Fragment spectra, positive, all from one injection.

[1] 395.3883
55.055,37% (C4H7+);57.070,49% (C4H9+);69.070,71% (C5H9+);71.086,32% (C5H11+);
81.070,51% (C6H9+);83.086,58% (C6H11+);95.086,59% (C7H11+);97.101,47% (C7H13+);
109.101,38% (C8H13+);395.389,100% (C26H51O2+ precursor)
Identity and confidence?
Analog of FA 22:1; mass difference +56.0626, +C4H8. That gives C26H50O2 ([M+H]+). Probably C4H8 more (longer chain); the site is not known. tR 610 s.

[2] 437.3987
67.054,49% (C5H7+);69.070,59% (C5H9+);81.070,91% (C6H9+);83.085,54% (C6H11+);
95.086,100% (C7H11+);97.101,47% (C7H13+);109.101,70% (C8H13+);121.101,55% (C9H13+);
135.117,37% (C10H15+);419.388,80% (C28H51O2+ (H2O lost))
Best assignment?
Composition C28H53O3+; not identified further. Estimated probability 0.97. tR 610 s.

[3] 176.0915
56.050,8% (C3H6N+);57.034,5% (C3H5O+);58.065,3%;104.071,36% (C4H10NO2+ (C3H4O2 lost));
118.065,4%;130.065,6%;148.097,100% (C6H14NO3+ (CO lost));158.061,3%;
158.081,11% (C7H12NO3+ (H2O lost));176.093,16% (C7H14NO4+ precursor)
What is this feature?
C7H14NO4+; most likely C7H13NO4 as [M+H]+. No structure assigned. Estimated probability 0.80. tR 612 s.
Possible structures for C7H13NO4 [M+H]+ (probability): O=C1OCCC1NCC(O)CO (in silico) (0.06); O=C1OCCC1NC(CO)CO (in silico) (0.05); 5,5-bis(hydroxymethyl)-3-methylmorpholin-2-one, CC1NC(CO)(CO)COC1=O (0.04); none of these (0.85)

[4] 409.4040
55.055,54% (C4H7+);57.070,85% (C4H9+);69.070,100% (C5H9+);71.086,47% (C5H11+);
81.070,80% (C6H9+);83.086,86% (C6H11+);95.086,100% (C7H11+);97.101,77% (C7H13+);
109.101,65% (C8H13+);409.404,97% (C27H53O2+ precursor)
What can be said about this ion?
C27H53O2+; most likely C27H52O2 as [M+H]+. No structure assigned. Estimated probability 0.87. tR 615 s.

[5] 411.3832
55.055,45% (C4H7+);57.070,66% (C4H9+);67.054,45% (C5H7+);69.070,92% (C5H9+);
71.086,41% (C5H11+);81.070,91% (C6H9+);83.086,91% (C6H11+);95.086,100% (C7H11+);
97.101,87% (C7H13+);109.101,68% (C8H13+)
Best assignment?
Composition C26H51O3+; not identified further. Estimated probability 0.99. tR 617 s.

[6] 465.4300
57.070,26% (C4H9+);67.054,21% (C5H7+);69.070,35% (C5H9+);71.086,18% (C5H11+);
81.070,39% (C6H9+);83.086,29% (C6H11+);95.086,44% (C7H11+);97.101,25% (C7H13+);
109.101,28% (C8H13+);447.420,100% (C30H55O2+ (H2O lost))
Identity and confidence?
Composition C30H57O3+; not identified further. Estimated probability 0.97. tR 618 s.

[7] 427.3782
57.070,27% (C4H9+);69.070,12% (C5H9+);71.086,30% (C5H11+);81.070,12% (C6H9+);
93.070,8% (C7H9+);97.101,9% (C7H13+);121.101,21% (C9H13+);139.112,36% (C9H15O+);
185.117,9% (C10H17O3+);203.128,100% (C10H19O4+)
Identity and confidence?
C26H51O4+; most likely C26H50O4 as [M+H]+. No structure assigned. Estimated probability 0.98. tR 618 s.
Possible structures for C26H50O4 [M+H]+ (probability): bis (2ethylhexyl) sebacate, CCCCC(CC)COC(=O)CCCCCCCCC(=O)OCC(CC)CCCC (0.11); Dioctyl sebacate, CCCCCCCCOC(=O)CCCCCCCCC(=O)OCCCCCCCC (0.08); none of these (0.81)

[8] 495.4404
57.070,52% (C4H9+);67.054,54% (C5H7+);69.070,77% (C5H9+);81.070,100% (C6H9+);
83.085,58% (C6H11+);95.086,97% (C7H11+);97.101,50% (C7H13+);109.101,62% (C8H13+);
431.381,52%;459.419,67% (C31H55O2+ (2 H2O lost))
What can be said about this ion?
Composition C31H59O4+; not identified further. Estimated probability 1.00. tR 620 s.

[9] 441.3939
57.070,59% (C4H9+);67.054,59% (C5H7+);69.070,56% (C5H9+);81.070,93% (C6H9+);
83.086,61% (C6H11+);95.086,100% (C7H11+);97.101,56% (C7H13+);109.101,62% (C8H13+);
121.101,52% (C9H13+);391.357,59% (C26H47O2+ (CH6O2 lost))
What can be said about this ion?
C27H53O4+; most likely C27H52O4 as [M+H]+. No structure assigned. Estimated probability 0.97. tR 621 s.

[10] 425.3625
57.070,62% (C4H9+);69.070,25% (C5H9+);71.086,100% (C5H11+);81.070,78% (C6H9+);
83.086,25% (C6H11+);85.101,58% (C6H13+);95.086,27% (C7H11+);97.101,22% (C7H13+);
109.065,25% (C7H9O+);155.070,81% (C8H11O3+)
Which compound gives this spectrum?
C26H49O4+; most likely C26H48O4 as [M+H]+. No structure assigned. Estimated probability 0.95. tR 625 s.
Possible structures for C26H48O4 [M+H]+ (probability): DINCH, CC(C)CCCCCCOC(=O)C1CCCCC1C(=O)OCCCCCCC(C)C (0.22); CC(C)CCCCCCCCCCCCCCCOC(=O)C1CCCCC1C(=O)O (0.10); none of these (0.68)

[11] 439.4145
57.070,51% (C4H9+);67.054,37% (C5H7+);69.070,52% (C5H9+);71.086,32% (C5H11+);
81.070,70% (C6H9+);83.086,66% (C6H11+);95.086,100% (C7H11+);97.101,51% (C7H13+);
109.101,62% (C8H13+);123.117,30% (C9H15+)
What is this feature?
Composition C28H55O3+; not identified further. Estimated probability 1.00. tR 627 s.

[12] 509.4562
67.054,54% (C5H7+);69.070,72% (C5H9+);81.070,93% (C6H9+);83.086,59% (C6H11+);
95.086,100% (C7H11+);97.101,52% (C7H13+);109.101,58% (C8H13+);121.101,47% (C9H13+);
445.397,58%;473.435,57% (C32H57O2+ (2 H2O lost))
What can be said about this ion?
Composition C32H61O4+; not identified further. Estimated probability 0.98. tR 636 s.

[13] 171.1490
55.055,10% (C4H7+);58.065,7% (C3H8N+);72.044,53% (C3H6NO+ (C6H13N lost));83.085,15% (C6H11+ (C3H8N2O lost));
84.044,4% (C4H6NO+ (C5H13N lost));89.071,62% (C3H9N2O+ (C6H10 lost));94.061,4%;114.055,5%;
126.091,4% (C7H12NO+ (C2H7N lost));171.149,100% (C9H19N2O+ precursor)
Best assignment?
C9H19N2O+; most likely C9H18N2O as [M+H]+. No structure assigned. Estimated probability 0.92. tR 658 s.
Possible structures for C9H18N2O [M+H]+ (probability): 3-Cyclohexyl-1,1-dimethylurea, CN(C)C(=O)NC1CCCCC1 (0.37); none of these (0.63)

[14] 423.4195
55.055,51% (C4H7+);57.070,94% (C4H9+);69.070,100% (C5H9+);71.086,65% (C5H11+);
81.070,66% (C6H9+);83.086,83% (C6H11+);85.101,46% (C6H13+);95.086,73% (C7H11+);
97.101,81% (C7H13+);373.383,60% (C27H49+ (CH6O2 lost))
What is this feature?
Composition C28H55O2+; not identified further. Estimated probability 0.93. tR 660 s.

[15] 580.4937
57.070,61% (C4H9+);149.096,74% (C10H13O+);191.107,37% (C12H15O2+);201.164,36% (C15H21+);
229.159,83% (C16H21O+);247.169,55% (C16H23O2+);257.154,32% (C17H21O2+);275.164,100% (C17H23O3+);
293.175,27% (C17H25O4+);517.461,77% (C34H61O3+ (CH5NO2 lost))
Identity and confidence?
C35H66NO5+; most likely C35H62O5 as [M+NH4]+. No structure assigned. Estimated probability 0.97. tR 665 s.

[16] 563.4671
57.070,85% (C4H9+);107.086,25% (C8H11+);149.096,100% (C10H13O+);191.107,48% (C12H15O2+);
201.164,45% (C15H21+);229.159,93% (C16H21O+);247.169,63% (C16H23O2+);257.154,35% (C17H21O2+);
275.164,93% (C17H23O3+);517.461,82% (C34H61O3+ (CH2O2 lost))
Best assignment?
Composition C35H63O5+; not identified further. Estimated probability 0.93. tR 666 s.

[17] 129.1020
59.061,6% (C2H7N2+ (C4H6O lost));69.070,35% (C5H9+ (CH4N2O lost));84.044,23% (C4H6NO+ (C2H7N lost));85.039,6% (C3H5N2O+ (C3H8 lost));
86.096,66% (C5H12N+ (HNCO lost));87.055,63% (C3H7N2O+ (C3H6 lost));87.092,5% (C4H11N2+ (C2H2O lost));88.051,8%;
112.076,69% (C6H10NO+ (NH3 lost));129.102,100% (C6H13N2O+ precursor)
Best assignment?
C6H13N2O+; most likely C6H12N2O as [M+H]+. No structure assigned. Estimated probability 0.88. tR 670 s.
Possible structures for C6H12N2O [M+H]+ (probability): pent-1-enylurea, CCCC=CNC(N)=O (0.15); piperidine-1-carboxamide, NC(=O)N1CCCCC1 (0.09); 2-imino-4-methylpentanamide, CC(C)CC(=N)C(N)=O (0.04); none of these (0.72)

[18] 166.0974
83.060,5% (C4H7N2+ (C4H5NO lost));84.044,8% (C4H6NO+ (C4H6N2 lost));124.087,100% (C6H10N3+ (C2H2O lost));125.071,10% (C6H9N2O+ (C2H3N lost));
125.082,13%;148.087,3%;149.071,5% (C8H9N2O+ (NH3 lost));166.098,55% (C8H12N3O+ precursor)
What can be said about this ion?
Composition C8H12N3O+; not identified further. Estimated probability 0.99. tR 671 s.

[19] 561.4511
57.070,100% (C4H9+);71.086,13% (C5H11+);151.039,10% (C8H7O3+);207.102,45% (C12H15O3+);
225.112,11% (C12H17O4+);231.138,25% (C15H19O2+);235.097,8% (C13H15O4+);249.149,11% (C15H21O3+);
291.159,19% (C17H23O4+);561.448,19% (C35H61O5+ precursor)
What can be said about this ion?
Composition C35H61O5+; not identified further. Estimated probability 0.98. tR 674 s.

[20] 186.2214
57.070,6% (C4H9+);62.929,2%;74.096,3% (C4H12N+);88.022,7%;
118.967,2%;121.966,6%;130.159,12% (C8H20N+ (C4H8 lost));144.982,3%;
157.089,1%;186.222,100% (C12H28N+ precursor)
What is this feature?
Composition C12H28N+; not identified further. Estimated probability 0.94. tR 685 s.

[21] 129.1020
59.061,8% (C2H7N2+ (C4H6O lost));69.070,36% (C5H9+ (CH4N2O lost));84.045,26% (C4H6NO+ (C2H7N lost));85.039,7% (C3H5N2O+ (C3H8 lost));
86.096,77% (C5H12N+ (HNCO lost));87.055,54% (C3H7N2O+ (C3H6 lost));87.092,10% (C4H11N2+ (C2H2O lost));88.051,10%;
112.076,70% (C6H10NO+ (NH3 lost));129.102,100% (C6H13N2O+ precursor)
What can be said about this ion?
C6H13N2O+; most likely C6H12N2O as [M+H]+. No structure assigned. Estimated probability 0.88. tR 695 s.
Possible structures for C6H12N2O [M+H]+ (probability): pent-1-enylurea, CCCC=CNC(N)=O (0.15); piperidine-1-carboxamide, NC(=O)N1CCCCC1 (0.09); 2-imino-4-methylpentanamide, CC(C)CC(=N)C(N)=O (0.04); none of these (0.72)

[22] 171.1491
55.055,9% (C4H7+);58.065,10% (C3H8N+);72.044,52% (C3H6NO+ (C6H13N lost));83.086,14% (C6H11+ (C3H8N2O lost));
84.045,4% (C4H6NO+ (C5H13N lost));86.097,3% (C5H12N+ (C4H7NO lost));89.071,63% (C3H9N2O+ (C6H10 lost));114.055,4%;
130.050,4%;171.149,100% (C9H19N2O+ precursor)
Annotation?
C9H19N2O+; most likely C9H18N2O as [M+H]+. No structure assigned. Estimated probability 0.87. tR 695 s.
Possible structures for C9H18N2O [M+H]+ (probability): 3-Cyclohexyl-1,1-dimethylurea, CN(C)C(=O)NC1CCCCC1 (0.27); none of these (0.73)

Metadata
Source given for the study: community of bacterial strains
Instrument: Q Exactive Plus
Extract: ethyl acetate
Material: bacterial culture ethyl acetate extract
Setting: sponge outer cup
Method: Q Exactive Plus, C18, positive mode
Medium: marine broth
Title: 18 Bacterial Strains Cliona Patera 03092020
Keywords: bacteria, marine, cliona patera
Repository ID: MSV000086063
